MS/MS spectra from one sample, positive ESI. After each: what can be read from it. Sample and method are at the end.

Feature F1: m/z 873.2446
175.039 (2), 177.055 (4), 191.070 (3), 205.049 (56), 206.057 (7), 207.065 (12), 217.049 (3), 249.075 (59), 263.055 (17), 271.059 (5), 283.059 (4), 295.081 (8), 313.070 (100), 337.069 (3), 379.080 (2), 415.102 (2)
No annotation. tR 5.9 min.

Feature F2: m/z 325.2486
67.054 (8, C5H7+), 69.070 (4), 95.085 (2), 109.101 (18, C8H13+), 119.085 (3), 136.112 (2), 137.096 (5, C9H13O+), 154.123 (100, C9H16NO+), 171.149 (17, C9H19N2O+)
Ion C18H33N2O3+, likely [M+H]+ of C18H32N2O3; structure open. (p = 0.86). tR 6.0 min.

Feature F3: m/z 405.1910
103.054 (3), 105.070 (3), 107.049 (8, C7H7O+), 131.049 (8, C9H7O+), 133.064 (7, C9H9O+), 137.059 (3), 145.065 (3), 151.075 (3), 161.060 (11, C10H9O2+), 163.075 (12, C10H11O2+), 167.070 (100, C9H11O3+), 173.060 (2), 175.075 (2), 181.086 (4, C10H13O3+), 187.075 (3), 193.086 (14, C11H13O3+), 219.102 (2)
The ion is C22H29O7+. (p = 1.00). tR 5.8 min.

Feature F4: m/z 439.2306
82.891 (2), 91.053 (2), 96.014 (2), 107.085 (8, C8H11+), 121.065 (3, C8H9O+), 121.101 (4, C9H13+), 133.101 (33, C10H13+), 135.079 (2, C9H11O+), 137.095 (22, C9H13O+), 149.132 (5, C11H17+), 173.132 (3, C13H17+), 191.143 (7, C13H19O+), 203.052 (4, C6H12NaO6+), 218.109 (2), 259.167 (3, C15H24NaO2+), 261.182 (2, C15H26NaO2+), 365.365 (2), 439.230 (100, C21H36NaO8+ precursor)
Ion C21H36NaO8+, likely [M+Na]+ of C21H36O8; structure open. (p = 0.93). tR 5.9 min.

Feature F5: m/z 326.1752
59.068 (3), 103.054 (12, C8H7+), 105.070 (6, C8H9+), 107.049 (3), 121.065 (5, C8H9O+), 131.049 (23, C9H7O+), 133.065 (32, C9H9O+), 135.080 (16, C9H11O+), 137.060 (100, C8H9O2+), 145.065 (8, C10H9O+), 151.075 (11, C9H11O2+), 157.065 (3), 163.075 (40, C10H11O2+), 175.076 (4, C11H11O2+), 233.093 (4), 249.087 (7), 263.107 (3), 264.111 (8)
The ion is C20H24NO3+. (p = 1.00). tR 5.7 min.

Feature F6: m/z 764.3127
103.054 (10, C8H7+), 131.049 (48, C9H7O+), 137.060 (86, C8H9O2+), 147.044 (8, C9H7O2+), 151.039 (56, C8H7O3+), 151.075 (7, C9H11O2+), 163.075 (81, C10H11O2+), 167.070 (10, C9H11O3+), 173.060 (7, C11H9O2+), 175.076 (14, C11H11O2+), 179.071 (8, C10H11O3+), 181.050 (17, C9H9O4+), 191.070 (100, C11H11O3+), 203.070 (7, C12H11O3+), 205.086 (9, C12H13O3+), 355.116 (10, C20H19O6+), 387.143 (8, C21H23O7+), 517.183 (22)
Ion C37H50NO16+, likely [M+NH4]+ of C37H46O16; structure open. Likely class: Lignan glycosides. (p = 0.98). tR 6.0 min.

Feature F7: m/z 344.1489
91.054 (11, C7H7+ benzyl/tropylium), 93.070 (5, C7H9+), 103.054 (3, C8H7+), 119.049 (37, C8H7O+), 121.065 (52, C8H9O+ (*CCc1ccc(O)cc1)), 147.044 (55, C9H7O2+ coumaroyl acylium), 175.039 (100, C10H7O3+), 192.042 (2), 207.065 (56, C11H11O4+ (*C(=O)C=Cc1cc(OC)c(O)c(OC)c1))
Neutral formula C19H21NO5 ([M+H]+); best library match N-trans-Sinapoyltyramine, SMILES COc1cc(C=CC(=O)NCCc2ccc(O)cc2)cc(OC)c1O. Regioisomers cannot be ruled out by MS2. tR 5.8 min.

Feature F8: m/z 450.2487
136.052 (9), 139.076 (4, C8H11O2+), 151.075 (100, C9H11O2+), 172.088 (8), 174.068 (6), 177.091 (23, C11H13O2+), 188.083 (17, C12H12O2+•), 189.091 (46, C12H13O2+), 191.106 (4, C12H15O2+), 201.091 (39, C13H13O2+), 203.107 (48, C13H15O2+), 231.102 (16), 298.121 (6), 308.142 (5), 320.141 (9), 324.137 (5), 339.161 (7), 351.161 (7)
Ion C24H36NO7+, likely [M+NH4]+ of C24H32O7; structure open. (p = 0.99). tR 6.0 min.
Chance of each structure for C24H32O7 [M+NH4]+: 0.07 CCOC(c1ccc(OC)c(OC)c1)C1COC(c2ccc(OC)c(OC)c2)C1CO (in silico); 0.06 2,5-bis(3,4-dimethoxyphenyl)-3,4-bis(methoxymethyl)oxolane, COCC1C(c2ccc(OC)c(OC)c2)OC(c2ccc(OC)c(OC)c2)C1COC; 0.03 COCC1C(c2ccc(OC)c(OC)c2)c2cc(OC)c(OC)cc2CC1(O)COC; 0.84 other

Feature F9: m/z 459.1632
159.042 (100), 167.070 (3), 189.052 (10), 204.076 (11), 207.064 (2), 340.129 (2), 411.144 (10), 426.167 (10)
No confident match or formula. tR 5.8 min.

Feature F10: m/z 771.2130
117.033 (4), 145.028 (25, C9H5O2+), 177.055 (100, C10H9O3+), 271.060 (10, C15H11O5+), 295.061 (3), 307.060 (3), 325.070 (25, C18H13O6+), 337.070 (17, C19H13O6+), 355.080 (9, C19H15O7+), 365.100 (3), 379.081 (18, C21H15O7+), 391.081 (7, C22H15O7+), 403.081 (9, C23H15O7+), 409.091 (3), 412.149 (3), 421.091 (6, C23H17O8+), 439.102 (4, C23H19O9+), 457.110 (4)
The ion is C37H39O18+. (p = 1.00). tR 5.6 min.

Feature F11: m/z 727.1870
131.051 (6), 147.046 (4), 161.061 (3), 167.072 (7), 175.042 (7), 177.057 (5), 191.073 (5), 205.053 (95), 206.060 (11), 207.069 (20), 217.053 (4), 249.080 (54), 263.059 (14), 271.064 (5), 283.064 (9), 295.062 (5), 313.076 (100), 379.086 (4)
No annotation. tR 6.0 min.

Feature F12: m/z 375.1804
103.054 (7, C8H7+), 105.069 (4), 107.049 (6, C7H7O+), 131.049 (17, C9H7O+), 133.064 (5, C9H9O+), 135.080 (6, C9H11O+), 137.059 (100, C8H9O2+), 147.044 (5, C9H7O2+), 148.047 (4), 151.075 (9, C9H11O2+), 161.060 (3), 163.075 (24, C10H11O2+), 167.070 (37, C9H11O3+), 175.039 (7, C10H7O3+), 175.075 (6, C11H11O2+), 176.042 (4), 193.085 (4), 207.065 (3)
The ion is C21H27O6+. (p = 1.00). tR 6.0 min.
Chance of each structure: 0.18 COc1cc(CC(CO)C(CO)Cc2cc(OC)c(O)c(OC)c2)ccc1O as [M+H-H2O]+; 0.04 COc1cc(CC2COCC2Cc2cc(OC)c(O)c(OC)c2)ccc1O as [M+H]+ (in silico); 0.78 other

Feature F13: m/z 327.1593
59.069 (2), 91.054 (2), 103.054 (13, C8H7+), 105.070 (6, C8H9+), 109.065 (3), 121.065 (6, C8H9O+), 131.049 (23, C9H7O+), 133.065 (30, C9H9O+), 135.081 (15, C9H11O+), 137.060 (100, C8H9O2+), 145.065 (9, C10H9O+), 151.076 (12, C9H11O2+), 157.065 (3), 163.076 (41, C10H11O2+), 175.076 (3), 233.092 (3), 249.087 (6), 264.110 (8)
The ion is C20H23O4+. (p = 1.00). tR 5.7 min.
Chance of each structure: 0.30 Secoisolariciresinol, COc1cc(CC(CO)C(CO)Cc2ccc(O)c(OC)c2)ccc1O as [M+H-2H2O]+; 0.03 COc1ccc2c(c1)CC(C1COc3ccc(OC)cc3C1)CO2 as [M+H]+; 0.67 other

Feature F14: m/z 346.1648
105.070 (29, C8H9+), 115.054 (7, C9H7+), 123.044 (4, C7H7O2+), 133.065 (45, C9H9O+), 137.060 (10, C8H9O2+), 143.049 (6, C10H7O+), 147.044 (4, C9H7O2+), 147.080 (6, C10H11O+), 157.065 (7, C11H9O+), 161.060 (70, C10H9O2+), 163.075 (8, C10H11O2+), 165.091 (6, C10H13O2+), 167.070 (21, C9H11O3+), 175.076 (21, C11H11O2+), 178.063 (14, C10H10O3+•), 179.071 (6, C10H11O3+), 193.086 (66, C11H13O3+), 194.094 (100, C11H14O3+•)
The ion is C19H24NO5+. (p = 0.98). tR 5.6 min.

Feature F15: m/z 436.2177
69.033 (15, C4H5O+), 81.033 (9, C5H5O+), 81.070 (21, C6H9+), 85.028 (46, C4H5O2+), 87.007 (19, C3H3O3+), 93.070 (28, C7H9+), 95.085 (11, C7H11+), 97.028 (29, C5H5O2+), 105.018 (20, C3H5O4+), 107.085 (24, C8H11+), 109.028 (15, C6H5O2+), 119.086 (10, C9H11+), 127.039 (22, C6H7O3+), 135.117 (62, C10H15+), 137.059 (9, C8H9O2+), 149.023 (18, C8H5O3+), 153.127 (100, C10H17O+), 159.029 (10, C6H7O5+)
Ion C19H34NO10+, likely [M+NH4]+ of C19H30O10; structure open. (p = 0.95). tR 5.7 min.

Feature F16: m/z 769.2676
95.010 (3, C3H4NaO2+), 113.021 (2, C3H6NaO3+), 157.047 (2, C5H10NaO4+), 185.042 (22, C6H10NaO5+), 201.037 (9, C6H10NaO6+), 203.052 (16, C6H12NaO6+), 365.120 (11, C16H22NaO8+), 381.116 (22), 395.111 (6, C22H19O7+), 410.134 (47), 411.141 (4), 487.156 (3, C23H28NaO10+), 505.168 (8), 535.179 (5, C26H31O12+), 545.176 (2, C29H30NaO9+), 585.193 (7), 607.216 (2, C33H35O11+), 769.265 (100, C37H46NaO16+ precursor)
Ion C37H46NaO16+, likely [M+Na]+ of C37H46O16; structure open. Likely class: Lignan glycosides. (p = 0.98). tR 6.0 min.

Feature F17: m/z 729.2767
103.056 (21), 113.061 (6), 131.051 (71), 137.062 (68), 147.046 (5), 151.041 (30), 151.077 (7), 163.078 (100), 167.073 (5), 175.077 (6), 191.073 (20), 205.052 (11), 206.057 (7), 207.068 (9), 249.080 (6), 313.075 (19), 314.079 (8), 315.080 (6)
Unassigned. tR 6.0 min.

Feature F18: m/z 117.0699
50.039 (2), 57.935 (7), 72.081 (3), 74.877 (2), 75.936 (5), 91.055 (100, C7H7+ (C2H2 lost)), 93.946 (4), 115.055 (98), 117.070 (47, C9H9+ precursor)
The ion is C9H9+. (p = 1.00). tR 5.9 min.

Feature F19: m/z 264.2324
58.065 (20, C3H8N+), 69.070 (14, C5H9+), 70.065 (17, C4H8N+), 81.070 (22, C6H9+), 93.070 (35, C7H9+), 95.085 (25, C7H11+), 105.033 (10, C7H5O+), 105.070 (36, C8H9+), 107.085 (34, C8H11+), 109.101 (12, C8H13+), 119.085 (37, C9H11+), 121.101 (30, C9H13+), 133.101 (38, C10H13+), 147.117 (39, C11H15+), 149.132 (72, C11H17+), 151.112 (9, C10H15O+), 189.164 (42, C14H21+ (C3H9NO lost)), 264.232 (100, C17H30NO+ precursor)
Ion C17H30NO+, likely [M+H]+ of C17H29NO; structure open. (p = 0.77). tR 5.6 min.

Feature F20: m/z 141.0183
51.023 (7, C4H3+ (C2H2O4 lost)), 53.002 (19, C3HO+ (C3H4O3 lost)), 55.945 (2), 57.935 (14), 58.961 (2), 67.018 (7, C4H3O+ (C2H2O3 lost)), 68.997 (13, C3HO2+ (C3H4O2 lost)), 71.013 (2), 75.945 (4), 95.012 (2), 98.961 (4), 113.023 (100, C5H5O3+ (CO lost)), 116.972 (12), 117.966 (4), 141.018 (5, C6H5O4+ precursor)
Ion C6H5O4+, likely [M+H]+ of C6H4O4; structure open. (p = 0.96). tR 5.6 min.
Chance of each structure for C6H4O4 [M+H]+: 0.24 3,5-dihydroxycyclohexa-3,5-diene-1,2-dione, O=C1C=C(O)C=C(O)C1=O; 0.14 4-hydroxy-2-oxopyran-3-carbaldehyde, O=Cc1c(O)ccoc1=O; 0.04 3-hydroxy-4-oxopyran-2-carbaldehyde, O=Cc1occc(=O)c1O; 0.58 other

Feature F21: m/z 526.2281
107.049 (3), 131.049 (5, C9H7O+), 133.065 (2), 137.059 (2), 151.075 (5, C9H11O2+), 161.059 (8, C10H9O2+), 163.075 (21, C10H11O2+), 167.070 (100, C9H11O3+), 177.091 (2), 179.070 (3), 181.086 (8, C10H13O3+), 187.075 (3), 193.086 (28, C11H13O3+), 201.091 (3), 219.101 (3), 233.117 (5, C14H17O3+), 323.127 (4), 355.154 (3)
Ion C25H36NO11+, likely [M+NH4]+ of C25H32O11; structure open. (p = 0.99). tR 5.8 min.

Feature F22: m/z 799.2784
177.055 (18, C10H9O3+), 185.042 (9, C6H10NaO5+), 201.037 (13, C6H10NaO6+), 203.053 (78, C6H12NaO6+), 205.046 (10, C9H10NaO4+), 231.062 (7, C11H12NaO4+), 232.071 (20, C11H13NaO4+•), 233.079 (14), 315.198 (5), 381.116 (12, C18H21O9+), 395.131 (13), 410.134 (100), 411.134 (16), 531.541 (5), 589.205 (42, C31H34NaO10+), 619.217 (12, C25H40NaO16+), 637.226 (26), 799.276 (70, C38H48NaO17+ precursor)
Ion C38H48NaO17+, likely [M+Na]+ of C38H48O17; structure open. (p = 0.96). tR 5.9 min.

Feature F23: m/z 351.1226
180.099 (14), 231.080 (46, C17H11O+), 232.088 (17, C17H12O+•), 248.083 (31, C17H12O2+•), 258.068 (13), 259.075 (27, C18H11O2+ (C3H8O3 lost)), 260.084 (16), 261.091 (12, C18H13O2+ (C3H6O3 lost)), 263.107 (21, C18H15O2+ (C3H4O3 lost)), 273.091 (100, C19H13O2+ (C2H6O3 lost)), 276.078 (62, C18H12O3+•), 289.086 (30), 290.094 (58, C19H14O3+•), 291.102 (54, C19H15O3+ (C2H4O2 lost)), 301.087 (33), 304.072 (36, C19H12O4+•), 319.096 (67, C20H15O4+ (CH4O lost)), 320.104 (29, C20H16O4+•)
The ion is C21H19O5+. (p = 1.00). tR 5.6 min.

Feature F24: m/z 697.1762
137.059 (9, C8H9O2+), 145.028 (7, C9H5O2+), 147.044 (10, C9H7O2+), 161.059 (5, C10H9O2+), 175.039 (51, C10H7O3+), 176.046 (6), 177.054 (38, C10H9O3+), 187.075 (4, C12H11O2+), 201.054 (15, C12H9O3+), 219.042 (6), 219.065 (90, C12H11O4+), 233.044 (8, C12H9O5+), 265.070 (36, C13H13O6+), 271.060 (18, C15H11O5+), 283.059 (7, C16H11O5+), 295.059 (9, C17H11O5+), 313.070 (100, C17H13O6+), 414.934 (4)
C34H33O16+ fits the precursor and fragments; [M+H]+ of C34H32O16. Structure not assigned. tR 5.8 min.

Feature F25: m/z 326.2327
67.054 (70, C5H7+), 69.070 (22, C5H9+), 76.039 (79, C2H6NO2+), 79.054 (28, C6H7+), 81.070 (100, C6H9+), 83.085 (26, C6H11+), 93.070 (37, C7H9+), 95.085 (89, C7H11+), 97.101 (11, C7H13+), 107.085 (34, C8H11+), 109.101 (63, C8H13+), 119.085 (15, C9H11+), 121.101 (43, C9H13+), 123.117 (18, C9H15+), 133.101 (16, C10H13+), 135.116 (17, C10H15+), 145.101 (11, C11H13+), 159.117 (13, C12H15+)
The ion is C18H32NO4+. Likely class: Carboxylic acids and derivatives. (p = 0.99). tR 5.7 min.

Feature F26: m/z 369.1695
136.052 (15, C8H8O2+•), 151.075 (100, C9H11O2+), 172.088 (10), 175.039 (7, C10H7O3+), 188.083 (21, C12H12O2+•), 189.091 (6, C12H13O2+), 201.091 (31, C13H13O2+), 203.107 (18, C13H15O2+), 231.102 (15), 268.110 (5), 283.097 (5), 289.123 (5), 293.118 (7), 298.120 (10, C18H18O4+•), 305.118 (8), 320.141 (8), 321.113 (5), 324.136 (6)
The ion is C22H25O5+. (p = 1.00). tR 6.0 min.

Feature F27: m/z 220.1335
55.054 (65, C4H7+), 83.049 (31, C5H7O+), 91.054 (12, C7H7+), 93.070 (24, C7H9+), 95.049 (7, C6H7O+), 100.076 (2), 103.055 (12, C8H7+), 121.065 (100, C8H9O+ (C5H9NO lost))
The ion is C13H18NO2+. Likely class: Phenols. (p = 1.00). tR 5.9 min.

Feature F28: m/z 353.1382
79.054 (15, C6H7+), 103.054 (9, C8H7+), 107.049 (49, C7H7O+), 124.052 (9), 131.049 (20, C9H7O+), 133.065 (9, C9H9O+), 167.070 (100, C9H11O3+), 176.047 (9), 191.070 (50, C11H11O3+), 199.076 (26, C13H11O2+), 215.086 (8), 233.097 (27), 261.092 (38), 278.096 (12), 289.087 (24), 290.096 (11), 293.119 (11), 306.090 (8)
The ion is C21H21O5+. (p = 0.93). tR 5.9 min.

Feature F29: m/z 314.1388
89.038 (3, C7H5+), 91.054 (4, C7H7+ benzyl/tropylium), 93.070 (11, C7H9+), 95.049 (3, C6H7O+ (*c1ccc(O)cc1)), 103.054 (5, C8H7+), 117.033 (16, C8H5O+), 121.065 (100, C8H9O+ (*CCc1ccc(O)cc1)), 145.028 (99, C9H5O2+), 149.060 (5, C9H9O2+ (*C=Cc1ccc(O)c(OC)c1)), 177.055 (98, C10H9O3+ feruloyl acylium), 186.055 (3)
Neutral formula C18H19NO4 ([M+H]+); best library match feruloyltyramine, SMILES COc1cc(C=CC(=O)NCCc2ccc(O)cc2)ccc1O. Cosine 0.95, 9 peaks. tR 5.9 min.

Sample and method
Sample origin: Piper nigrum
Study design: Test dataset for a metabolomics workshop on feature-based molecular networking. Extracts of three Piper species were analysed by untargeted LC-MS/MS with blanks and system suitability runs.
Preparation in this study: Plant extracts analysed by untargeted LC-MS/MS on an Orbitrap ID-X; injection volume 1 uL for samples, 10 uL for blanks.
Sample metadata: method: Orbitrap ID-X, LC-MS/MS
Title: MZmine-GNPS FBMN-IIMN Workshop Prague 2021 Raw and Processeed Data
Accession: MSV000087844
